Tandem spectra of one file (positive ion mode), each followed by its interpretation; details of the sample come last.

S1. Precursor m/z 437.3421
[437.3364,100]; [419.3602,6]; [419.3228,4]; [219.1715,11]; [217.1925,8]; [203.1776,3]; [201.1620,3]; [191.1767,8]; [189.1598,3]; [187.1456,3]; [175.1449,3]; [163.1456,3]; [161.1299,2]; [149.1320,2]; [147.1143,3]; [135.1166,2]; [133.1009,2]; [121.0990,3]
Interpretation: The ion is C30H45O2+. (p = 0.98). Elutes at 13.5 min.
Peak assignments: 437.3364 C30H45O2+ precursor | 219.1715 C15H23O+ | 217.1925 C16H25+ | 203.1776 C15H23+ | 201.1620 C15H21+ | 187.1456 C14H19+ | 149.1320 C11H17+ | 135.1166 C10H15+

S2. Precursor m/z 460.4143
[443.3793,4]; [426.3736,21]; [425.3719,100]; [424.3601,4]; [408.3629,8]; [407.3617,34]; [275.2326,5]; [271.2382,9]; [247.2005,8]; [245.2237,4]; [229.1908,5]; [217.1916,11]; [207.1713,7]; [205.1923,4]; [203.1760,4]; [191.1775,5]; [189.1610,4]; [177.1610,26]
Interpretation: Ion C30H54NO2+, likely [M+NH4]+ of C30H50O2; structure open. (p = 0.95). Elutes at 13.8 min.
Peak assignments: 425.3719 C30H49O+ loss of H2O + NH3 | 407.3617 C30H47+ loss of 2 H2O + NH3 | 191.1775 C14H23+

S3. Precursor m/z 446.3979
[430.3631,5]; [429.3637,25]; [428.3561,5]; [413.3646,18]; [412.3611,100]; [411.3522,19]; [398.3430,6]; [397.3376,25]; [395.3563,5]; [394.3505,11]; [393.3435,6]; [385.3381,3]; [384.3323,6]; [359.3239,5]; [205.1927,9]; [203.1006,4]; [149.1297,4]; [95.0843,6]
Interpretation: The ion is C29H52NO2+. (p = 0.98). Elutes at 14.8 min.
Peak assignments: 430.3631 C28H48NO2+ loss of CH4 | 412.3611 C28H46NO+ loss of CH6O | 394.3505 C28H44N+ loss of CH8O2 | 205.1927 C15H25+ | 95.0843 C7H11+

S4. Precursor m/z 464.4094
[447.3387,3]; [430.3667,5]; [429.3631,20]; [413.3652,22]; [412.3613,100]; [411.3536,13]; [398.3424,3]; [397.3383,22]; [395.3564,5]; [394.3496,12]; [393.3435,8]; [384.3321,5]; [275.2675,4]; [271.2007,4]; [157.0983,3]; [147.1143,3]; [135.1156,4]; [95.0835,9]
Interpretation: The ion is C29H54NO3+. Class: Steroids and steroid derivatives. (p = 0.99). Elutes at 15.1 min.
Peak assignments: 412.3613 C28H46NO+ loss of CH8O2 | 394.3496 C28H44N+ loss of CH10O3 | 95.0835 C7H11+

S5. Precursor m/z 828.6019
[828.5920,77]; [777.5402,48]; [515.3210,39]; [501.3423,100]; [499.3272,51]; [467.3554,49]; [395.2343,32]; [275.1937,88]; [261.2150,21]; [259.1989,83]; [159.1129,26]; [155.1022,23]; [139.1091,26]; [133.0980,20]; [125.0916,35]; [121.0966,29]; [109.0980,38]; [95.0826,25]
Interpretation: No confident match or formula. Elutes at 16.7 min.

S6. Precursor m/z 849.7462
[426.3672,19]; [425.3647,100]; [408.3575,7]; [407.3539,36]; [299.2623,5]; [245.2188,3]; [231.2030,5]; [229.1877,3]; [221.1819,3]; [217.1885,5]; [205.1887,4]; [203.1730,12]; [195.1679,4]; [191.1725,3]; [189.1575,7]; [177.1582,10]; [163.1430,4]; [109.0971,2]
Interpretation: No annotation. Elutes at 17.8 min.

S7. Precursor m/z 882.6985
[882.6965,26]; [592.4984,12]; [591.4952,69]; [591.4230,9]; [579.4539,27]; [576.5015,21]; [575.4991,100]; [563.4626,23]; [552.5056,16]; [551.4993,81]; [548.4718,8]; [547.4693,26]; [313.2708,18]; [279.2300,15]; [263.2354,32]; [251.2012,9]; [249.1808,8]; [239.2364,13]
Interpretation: Not annotated. Elutes at 19.3 min.

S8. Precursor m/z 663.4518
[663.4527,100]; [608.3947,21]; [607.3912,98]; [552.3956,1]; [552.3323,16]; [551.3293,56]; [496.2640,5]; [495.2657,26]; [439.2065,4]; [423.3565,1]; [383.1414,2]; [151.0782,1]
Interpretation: [M+H]+ of Tris(2,4-di-tert-butylphenyl)phosphate (C42H63O4P); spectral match. CC(C)(C)c1ccc(OP(=O)(Oc2ccc(C(C)(C)C)cc2C(C)(C)C)Oc2ccc(C(C)(C)C)cc2C(C)(C)C)c(C(C)(C)C)c1. Class: Organic acids and derivatives / Organic phosphoric acids and derivatives. Elutes at 19.4 min.
Peak assignments: 663.4527 C42H64O4P+ precursor | 607.3912 C38H56O4P+ loss of C4H8 | 551.3293 C34H48O4P+ | 495.2657 C30H40O4P+ | 439.2065 C26H32O4P+ | 383.1414 C22H24O4P+

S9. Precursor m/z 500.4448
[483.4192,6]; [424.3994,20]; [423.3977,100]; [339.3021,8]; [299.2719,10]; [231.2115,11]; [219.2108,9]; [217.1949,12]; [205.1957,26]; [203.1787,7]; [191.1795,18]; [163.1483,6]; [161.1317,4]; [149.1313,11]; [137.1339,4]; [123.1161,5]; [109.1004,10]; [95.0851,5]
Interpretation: Ion C33H58NO2+, likely [M+NH4]+ of C33H54O2; structure open. (p = 0.95). Elutes at 19.8 min.
Peak assignments: 483.4192 C33H55O2+ loss of NH3 | 423.3977 C31H51+ loss of C2H7NO2 | 339.3021 C25H39+ | 299.2719 C22H35+ | 231.2115 C17H27+ | 219.2108 C16H27+ | 217.1949 C16H25+ | 205.1957 C15H25+ | 203.1787 C15H23+ | 191.1795 C14H23+ | 163.1483 C12H19+ | 161.1317 C12H17+ | 149.1313 C11H17+ | 137.1339 C10H17+ | 123.1161 C9H15+ | 109.1004 C8H13+ | 95.0851 C7H11+

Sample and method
Sample origin: Euphorbia cyparissias
Acquired on: Maxis II q-TOF
Preparation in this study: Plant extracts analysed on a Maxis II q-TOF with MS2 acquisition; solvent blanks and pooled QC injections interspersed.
Data set: Various plant parts
Tags: Euphorbia, LC-MS
